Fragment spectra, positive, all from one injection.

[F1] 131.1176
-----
peak_mz=88.076; intensity=15; label=C4H10NO+
peak_mz=107.090; intensity=5
peak_mz=113.108; intensity=5; label=C6H13N2+
peak_mz=131.118; intensity=100; label=C6H15N2O+ precursor
-----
Ion formula C6H15N2O+; adduct and structure open. Possibly formed in the source. (p = 0.99). Retention time: 10.2 min. Energy setting: 50.

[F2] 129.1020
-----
peak_mz=51.932; intensity=5
peak_mz=58.065; intensity=6; label=C3H8N+
peak_mz=83.061; intensity=12; label=C4H7N2+
peak_mz=112.100; intensity=55
peak_mz=112.112; intensity=15
peak_mz=129.102; intensity=100; label=C6H13N2O+ precursor
-----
Ion formula C6H13N2O+; adduct and structure open. (p = 1.00). Retention time: 10.3 min. Energy setting: 50.
Candidates for C6H12N2O [M+H]+, with the chance of each: 1-oxido-4-aza-1-azoniabicyclo[2.2.2]octane, [O-][N+]12CCN(CC1)CC2 22% | 6-hydroxy-1,6-diazabicyclo[3.2.1]octane, ON1CN2CCCC1C2 4% | something else 74%

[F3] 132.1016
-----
peak_mz=44.050; intensity=13; label=C2H6N+
peak_mz=69.070; intensity=9; label=C5H9+
peak_mz=74.024; intensity=9; label=C2H4NO2+
peak_mz=86.096; intensity=100; label=C5H12N+
peak_mz=128.939; intensity=3
peak_mz=132.102; intensity=6; label=C6H14NO2+ precursor
-----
Ion C6H14NO2+, likely [M+H]+ of C6H13NO2; structure open. (p = 0.84). Retention time: 10.2 min. Energy setting: 50.
Candidates for C6H13NO2 [M+H]+, with the chance of each: Leucine, CC(C)CC(N)C(=O)O 24% | something else 76%

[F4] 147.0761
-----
peak_mz=56.049; intensity=3; label=C3H6N+
peak_mz=72.081; intensity=3
peak_mz=84.044; intensity=100; label=C4H6NO+
peak_mz=101.071; intensity=5; label=C4H9N2O+
peak_mz=102.055; intensity=2; label=C4H8NO2+
peak_mz=130.050; intensity=56; label=C5H8NO3+
peak_mz=147.077; intensity=7; label=C5H11N2O3+ precursor
-----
[M+H]+ of Glutamine (C5H10N2O3); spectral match. N=C(O)CCC(N)C(=O)O Regioisomers cannot be ruled out by MS2. Retention time: 10.1 min. Energy setting: 50.

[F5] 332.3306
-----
peak_mz=58.065; intensity=38; label=C3H8N+
peak_mz=91.054; intensity=100; label=C7H7+
peak_mz=240.268; intensity=22; label=C16H34N+
peak_mz=332.331; intensity=57; label=C23H42N+ precursor
-----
Ion formula C23H42N+; adduct and structure open. Likely class: Benzene and substituted derivatives. (p = 1.00). Retention time: 10.3 min. Energy setting: 50.

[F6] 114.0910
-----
peak_mz=43.018; intensity=5; label=C2H3O+
peak_mz=44.049; intensity=100; label=C2H6N+
peak_mz=58.065; intensity=5; label=C3H8N+
peak_mz=70.065; intensity=5; label=C4H8N+
peak_mz=72.081; intensity=25; label=C4H10N+
peak_mz=86.060; intensity=9; label=C4H8NO+
peak_mz=86.071; intensity=10
peak_mz=114.091; intensity=30; label=C6H12NO+ precursor
-----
Ion formula C6H12NO+; adduct and structure open. (p = 0.97). Retention time: 10.2 min. Energy setting: 50.

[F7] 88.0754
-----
peak_mz=42.034; intensity=10; label=C2H4N+
peak_mz=43.018; intensity=37; label=C2H3O+
peak_mz=70.065; intensity=68; label=C4H8N+
peak_mz=88.076; intensity=100; label=C4H10NO+ precursor
-----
Ion formula C4H10NO+; adduct and structure open. Possibly formed in the source. (p = 1.00). Retention time: 10.2 min. Energy setting: 50.

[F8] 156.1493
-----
peak_mz=66.920; intensity=32
peak_mz=70.065; intensity=31; label=C4H8N+
peak_mz=111.091; intensity=56; label=C6H11N2+
peak_mz=113.108; intensity=100; label=C6H13N2+
-----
Ion formula C8H18N3+; adduct and structure open. (p = 0.99). Retention time: 10.2 min. Energy setting: 50.

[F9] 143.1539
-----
peak_mz=55.054; intensity=14; label=C4H7+
peak_mz=57.911; intensity=9
peak_mz=72.081; intensity=45; label=C4H10N+
peak_mz=100.112; intensity=100; label=C6H14N+
peak_mz=120.006; intensity=9
peak_mz=126.155; intensity=10
-----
Ion formula C8H19N2+; adduct and structure open. (p = 1.00). Retention time: 10.1 min. Energy setting: 50.

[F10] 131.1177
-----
peak_mz=44.049; intensity=7; label=C2H6N+
peak_mz=50.017; intensity=5
peak_mz=70.065; intensity=7; label=C4H8N+
peak_mz=88.076; intensity=15; label=C4H10NO+
peak_mz=131.118; intensity=100; label=C6H15N2O+ precursor
-----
Ion formula C6H15N2O+; adduct and structure open. Possibly formed in the source. (p = 1.00). Retention time: 10.3 min. Energy setting: 50.

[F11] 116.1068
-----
peak_mz=42.034; intensity=6; label=C2H4N+
peak_mz=43.018; intensity=12; label=C2H3O+
peak_mz=70.029; intensity=6
peak_mz=70.065; intensity=100; label=C4H8N+
peak_mz=72.081; intensity=31; label=C4H10N+
peak_mz=73.084; intensity=7
peak_mz=74.024; intensity=9
peak_mz=98.097; intensity=12; label=C6H12N+
peak_mz=116.107; intensity=11; label=C6H14NO+ precursor
-----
Ion formula C6H14NO+; adduct and structure open. (p = 1.00). Retention time: 10.2 min. Energy setting: 50.

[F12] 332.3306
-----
peak_mz=58.065; intensity=40; label=C3H8N+
peak_mz=91.054; intensity=100; label=C7H7+
peak_mz=240.268; intensity=26; label=C16H34N+
peak_mz=332.331; intensity=62; label=C23H42N+ precursor
-----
Ion formula C23H42N+; adduct and structure open. (p = 1.00). Retention time: 10.2 min. Energy setting: 50.

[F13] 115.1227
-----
peak_mz=44.049; intensity=5; label=C2H6N+
peak_mz=55.054; intensity=23; label=C4H7+
peak_mz=70.065; intensity=5; label=C4H8N+
peak_mz=72.081; intensity=100; label=C4H10N+
peak_mz=87.091; intensity=3
peak_mz=98.096; intensity=5; label=C6H12N+
peak_mz=115.123; intensity=8; label=C6H15N2+ precursor
-----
Ion C6H15N2+, likely [M+H]+ of C6H14N2; structure open. (p = 0.74). Retention time: 10.1 min. Energy setting: 50.
Candidates for C6H14N2 [M+H]+, with the chance of each: 2,4,5-trimethylimidazolidine, CC1NC(C)C(C)N1 5% | 2-methyl-1,3-diazepane, CC1NCCCCN1 4% | N'-ethenylbutane-1,4-diamine, C=CNCCCCN 4% | 2-(aziridin-1-yl)-2-methylpropan-1-amine, CC(C)(CN)N1CC1 3% | something else 84%

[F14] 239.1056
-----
peak_mz=70.065; intensity=11; label=C4H8N+
peak_mz=84.081; intensity=6; label=C5H10N+
peak_mz=88.076; intensity=14; label=C4H10NO+
peak_mz=89.060; intensity=16
peak_mz=99.092; intensity=6; label=C5H11N2+
peak_mz=112.100; intensity=7
peak_mz=126.117; intensity=3
peak_mz=128.094; intensity=4
peak_mz=130.900; intensity=3
peak_mz=131.118; intensity=26; label=C6H15N2O+
peak_mz=143.118; intensity=3; label=C7H15N2O+
peak_mz=152.037; intensity=13; label=C4H10NO3S+
peak_mz=192.055; intensity=4
peak_mz=239.106; intensity=100; label=C8H19N2O4S+ precursor
-----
C8H18N2O4S, [M+H]+: 4-(2-Hydroxyethyl)-1-piperazineethanesulfonic acid or an isomer (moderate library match). O=S(=O)([O-])CCN1CC[NH+](CCO)CC1. Retention time: 10.2 min. Energy setting: 50.

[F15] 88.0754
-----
peak_mz=42.034; intensity=22; label=C2H4N+
peak_mz=43.018; intensity=48; label=C2H3O+
peak_mz=43.054; intensity=8; label=C3H7+
peak_mz=70.029; intensity=16
peak_mz=70.065; intensity=72; label=C4H8N+
peak_mz=71.049; intensity=10; label=C4H7O+
peak_mz=84.921; intensity=10
peak_mz=88.076; intensity=100; label=C4H10NO+ precursor
-----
Ion formula C4H10NO+; adduct and structure open. Possibly formed in the source. (p = 1.00). Retention time: 10.3 min. Energy setting: 50.

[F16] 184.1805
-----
peak_mz=45.034; intensity=15
peak_mz=50.930; intensity=18
peak_mz=70.065; intensity=18; label=C4H8N+
peak_mz=72.081; intensity=83; label=C4H10N+
peak_mz=86.096; intensity=100; label=C5H12N+
peak_mz=98.096; intensity=29; label=C6H12N+
peak_mz=98.984; intensity=16
peak_mz=113.107; intensity=43; label=C6H13N2+
peak_mz=125.000; intensity=79
peak_mz=139.123; intensity=22; label=C8H15N2+
peak_mz=176.798; intensity=18
-----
Ion formula C10H22N3+; adduct and structure open. (p = 0.98). Retention time: 10.2 min. Energy setting: 50.

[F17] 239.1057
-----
peak_mz=56.049; intensity=4
peak_mz=70.065; intensity=20; label=C4H8N+
peak_mz=88.076; intensity=17; label=C4H10NO+
peak_mz=89.060; intensity=17
peak_mz=99.092; intensity=6; label=C5H11N2+
peak_mz=112.100; intensity=4
peak_mz=131.118; intensity=30; label=C6H15N2O+
peak_mz=143.119; intensity=4
peak_mz=152.038; intensity=12; label=C4H10NO3S+
peak_mz=189.128; intensity=4
peak_mz=192.057; intensity=5
peak_mz=239.106; intensity=100; label=C8H19N2O4S+ precursor
-----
[M+H]+ of C8H18N2O4S. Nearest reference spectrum 4-(2-Hydroxyethyl)-1-piperazineethanesulfonic acid, O=S(=O)([O-])CCN1CC[NH+](CCO)CC1; the fit is partial, so an isomer is as likely. Retention time: 10.3 min. Energy setting: 50.

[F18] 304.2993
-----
peak_mz=58.065; intensity=40; label=C3H8N+
peak_mz=85.878; intensity=2
peak_mz=91.054; intensity=100; label=C7H7+
peak_mz=136.903; intensity=3
peak_mz=177.024; intensity=4
peak_mz=212.236; intensity=24; label=C14H30N+
peak_mz=304.300; intensity=79; label=C21H38N+ precursor
-----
[M]+ of C21H38N: Benzododecinium, CCCCCCCCCCCC[N+](C)(C)Cc1ccccc1, or an isomer much like it. Likely class: Benzene and substituted derivatives. (p = 0.97). Retention time: 10.3 min. Energy setting: 50.
Candidates for C21H38N [M]+, with the chance of each: Benzododecinium, CCCCCCCCCCCC[N+](C)(C)Cc1ccccc1 97% | something else 3%

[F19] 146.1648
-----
peak_mz=58.065; intensity=8; label=C3H8N+
peak_mz=72.081; intensity=100; label=C4H10N+ from *CCCCN
peak_mz=75.091; intensity=5; label=C3H11N2+
peak_mz=84.044; intensity=2
peak_mz=84.081; intensity=7
peak_mz=86.096; intensity=2
peak_mz=112.112; intensity=19
peak_mz=129.139; intensity=8; label=C7H17N2+
peak_mz=146.165; intensity=10; label=C7H20N3+ precursor
-----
[M+H]+ of spermidine (C7H19N3); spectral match. NCCCCNCCCN. Retention time: 10.2 min. Energy setting: 50.

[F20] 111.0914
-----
peak_mz=42.034; intensity=1; label=C2H4N+
peak_mz=43.054; intensity=1; label=C3H7+
peak_mz=70.065; intensity=21; label=C4H8N+
peak_mz=111.092; intensity=100; label=C6H11N2+ precursor
-----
Ion formula C6H11N2+; adduct and structure open. (p = 0.99). Retention time: 10.2 min. Energy setting: 50.

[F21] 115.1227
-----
peak_mz=44.050; intensity=5; label=C2H6N+
peak_mz=55.054; intensity=25; label=C4H7+
peak_mz=70.065; intensity=4; label=C4H8N+
peak_mz=72.081; intensity=100; label=C4H10N+
peak_mz=98.096; intensity=6; label=C6H12N+
peak_mz=115.123; intensity=9; label=C6H15N2+ precursor
-----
Ion C6H15N2+, likely [M+H]+ of C6H14N2; structure open. (p = 0.74). Retention time: 10.2 min. Energy setting: 50.
Candidates for C6H14N2 [M+H]+, with the chance of each: 2,4,5-trimethylimidazolidine, CC1NC(C)C(C)N1 5% | 2-methyl-1,3-diazepane, CC1NCCCCN1 4% | N'-ethenylbutane-1,4-diamine, C=CNCCCCN 4% | 2-(aziridin-1-yl)-2-methylpropan-1-amine, CC(C)(CN)N1CC1 3% | something else 84%

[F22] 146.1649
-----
peak_mz=58.065; intensity=8; label=C3H8N+
peak_mz=72.081; intensity=100; label=C4H10N+ from *CCCCN
peak_mz=75.092; intensity=4; label=C3H11N2+
peak_mz=84.081; intensity=7
peak_mz=112.112; intensity=20
peak_mz=129.139; intensity=8; label=C7H17N2+
peak_mz=146.165; intensity=9; label=C7H20N3+ precursor
-----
[M+H]+ of spermidine (C7H19N3); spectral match. NCCCCNCCCN. Retention time: 10.2 min. Energy setting: 50.

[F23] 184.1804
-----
peak_mz=71.923; intensity=24
peak_mz=72.081; intensity=100; label=C4H10N+
peak_mz=86.096; intensity=26; label=C5H12N+
peak_mz=96.080; intensity=34; label=C6H10N+
peak_mz=98.096; intensity=35; label=C6H12N+
peak_mz=113.107; intensity=50; label=C6H13N2+
-----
Ion C10H22N3+, likely [M+H]+ of C10H21N3; structure open. (p = 0.90). Retention time: 10.2 min. Energy setting: 50.
Candidates for C10H21N3 [M+H]+, with the chance of each: N'-(3,4,5,6-tetrahydro-2H-azepin-7-yl)butane-1,4-diamine, NCCCCNC1=NCCCCC1 18% | something else 82%

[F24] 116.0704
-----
peak_mz=43.018; intensity=19; label=C2H3O+
peak_mz=70.029; intensity=9; label=C3H4NO+
peak_mz=70.065; intensity=100; label=C4H8N+ pyrrolinium (proline/pyrrolidine immonium)
peak_mz=72.081; intensity=31; label=C4H10N+
peak_mz=73.084; intensity=8
peak_mz=74.024; intensity=10; label=C2H4NO2+
peak_mz=98.097; intensity=14
peak_mz=116.070; intensity=26; label=C5H10NO2+ precursor
-----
Best structure, with high confidence: Proline, O=C(O)C1CCCN1 (C5H9NO2, [M+H]+). (p = 0.92). Retention time: 10.2 min. Energy setting: 50.
Candidates for C5H9NO2 [M+H]+, with the chance of each: Proline, O=C(O)C1CCCN1 92% | something else 8%

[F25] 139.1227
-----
peak_mz=42.034; intensity=3; label=C2H4N+
peak_mz=70.065; intensity=8; label=C4H8N+
peak_mz=92.110; intensity=10
peak_mz=98.096; intensity=10; label=C6H12N+
peak_mz=111.092; intensity=10; label=C6H11N2+
peak_mz=121.039; intensity=4
peak_mz=139.123; intensity=100; label=C8H15N2+ precursor
-----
Ion formula C8H15N2+; adduct and structure open. (p = 0.99). Retention time: 10.3 min. Energy setting: 50.

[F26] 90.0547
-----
peak_mz=44.049; intensity=100; label=C2H6N+
peak_mz=72.081; intensity=42
peak_mz=90.055; intensity=12; label=C3H8NO2+ precursor
-----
Ion C3H8NO2+, likely [M+H]+ of C3H7NO2; structure open. Likely class: Carboxylic acids and derivatives. (p = 0.98). Retention time: 10.3 min. Energy setting: 50.
Candidates for C3H7NO2 [M+H]+, with the chance of each: Alanine, CC(N)C(=O)O 25% | Sarcosine, CNCC(=O)O 13% | something else 62%

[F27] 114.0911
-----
peak_mz=43.018; intensity=7; label=C2H3O+
peak_mz=43.029; intensity=5
peak_mz=44.049; intensity=100; label=C2H6N+
peak_mz=58.065; intensity=11; label=C3H8N+
peak_mz=70.065; intensity=6; label=C4H8N+
peak_mz=72.081; intensity=25; label=C4H10N+
peak_mz=86.060; intensity=7; label=C4H8NO+
peak_mz=86.071; intensity=8
peak_mz=114.091; intensity=23; label=C6H12NO+ precursor
-----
Ion formula C6H12NO+; adduct and structure open. (p = 0.97). Retention time: 10.2 min. Energy setting: 50.

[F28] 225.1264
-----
peak_mz=58.065; intensity=100; label=C3H8N+
peak_mz=82.870; intensity=18
peak_mz=168.069; intensity=50; label=C5H14NO3S+
peak_mz=225.127; intensity=40; label=C8H21N2O3S+ precursor
-----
Ion formula C8H21N2O3S+; adduct and structure open. (p = 0.93). Retention time: 10.2 min. Energy setting: 50.

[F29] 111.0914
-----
peak_mz=42.034; intensity=1; label=C2H4N+
peak_mz=43.054; intensity=1; label=C3H7+
peak_mz=70.065; intensity=20; label=C4H8N+
peak_mz=96.989; intensity=1
peak_mz=101.017; intensity=1
peak_mz=111.092; intensity=100; label=C6H11N2+ precursor
-----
Ion formula C6H11N2+; adduct and structure open. (p = 0.99). Retention time: 10.3 min. Energy setting: 50.

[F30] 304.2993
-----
peak_mz=58.065; intensity=38; label=C3H8N+
peak_mz=91.054; intensity=100; label=C7H7+
peak_mz=212.237; intensity=18; label=C14H30N+
peak_mz=281.956; intensity=3
peak_mz=304.299; intensity=74; label=C21H38N+ precursor
-----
[M]+ of C21H38N: Benzododecinium, CCCCCCCCCCCC[N+](C)(C)Cc1ccccc1, or an isomer much like it. Likely class: Benzene and substituted derivatives. (p = 0.97). Retention time: 10.2 min. Energy setting: 50.
Candidates for C21H38N [M]+, with the chance of each: Benzododecinium, CCCCCCCCCCCC[N+](C)(C)Cc1ccccc1 97% | something else 3%

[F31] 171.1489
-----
peak_mz=46.065; intensity=84; label=C2H8N+
peak_mz=55.054; intensity=35; label=C4H7+
peak_mz=72.044; intensity=100; label=C3H6NO+
peak_mz=89.071; intensity=48; label=C3H9N2O+
peak_mz=95.058; intensity=23
peak_mz=124.929; intensity=22
peak_mz=148.952; intensity=20
-----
Ion C9H19N2O+, likely [M+H]+ of C9H18N2O; structure open. (p = 0.97). Retention time: 10.2 min. Energy setting: 50.
Candidates for C9H18N2O [M+H]+, with the chance of each: 3-Cyclohexyl-1,1-dimethylurea, CN(C)C(=O)NC1CCCCC1 30% | something else 70%

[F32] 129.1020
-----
peak_mz=58.065; intensity=5; label=C3H8N+
peak_mz=83.060; intensity=7; label=C4H7N2+
peak_mz=84.081; intensity=5; label=C5H10N+
peak_mz=112.100; intensity=50
peak_mz=112.112; intensity=13
peak_mz=129.102; intensity=100; label=C6H13N2O+ precursor
-----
Ion formula C6H13N2O+; adduct and structure open. (p = 1.00). Retention time: 10.2 min. Energy setting: 50.
Candidates for C6H12N2O [M+H]+, with the chance of each: 1-oxido-4-aza-1-azoniabicyclo[2.2.2]octane, [O-][N+]12CCN(CC1)CC2 22% | 6-hydroxy-1,6-diazabicyclo[3.2.1]octane, ON1CN2CCCC1C2 4% | something else 74%

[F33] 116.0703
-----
peak_mz=53.007; intensity=4
peak_mz=70.065; intensity=100; label=C4H8N+ pyrrolinium (proline/pyrrolidine immonium)
peak_mz=72.081; intensity=33; label=C4H10N+
peak_mz=73.084; intensity=6
peak_mz=75.922; intensity=4
peak_mz=80.923; intensity=4
peak_mz=98.097; intensity=11
peak_mz=116.070; intensity=28; label=C5H10NO2+ precursor
-----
Best structure, with high confidence: Proline, O=C(O)C1CCCN1 (C5H9NO2, [M+H]+). Likely class: Carboxylic acids and derivatives. (p = 0.94). Retention time: 10.1 min. Energy setting: 50.
Candidates for C5H9NO2 [M+H]+, with the chance of each: Proline, O=C(O)C1CCCN1 94% | something else 6%

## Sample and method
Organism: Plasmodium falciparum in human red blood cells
Acquired on: Thermo Orbitrap Exploris 240
Time: 12 h
Health: infected
Dose: 41 µM
Material: red blood cells
Strain: PfD7-GFP
This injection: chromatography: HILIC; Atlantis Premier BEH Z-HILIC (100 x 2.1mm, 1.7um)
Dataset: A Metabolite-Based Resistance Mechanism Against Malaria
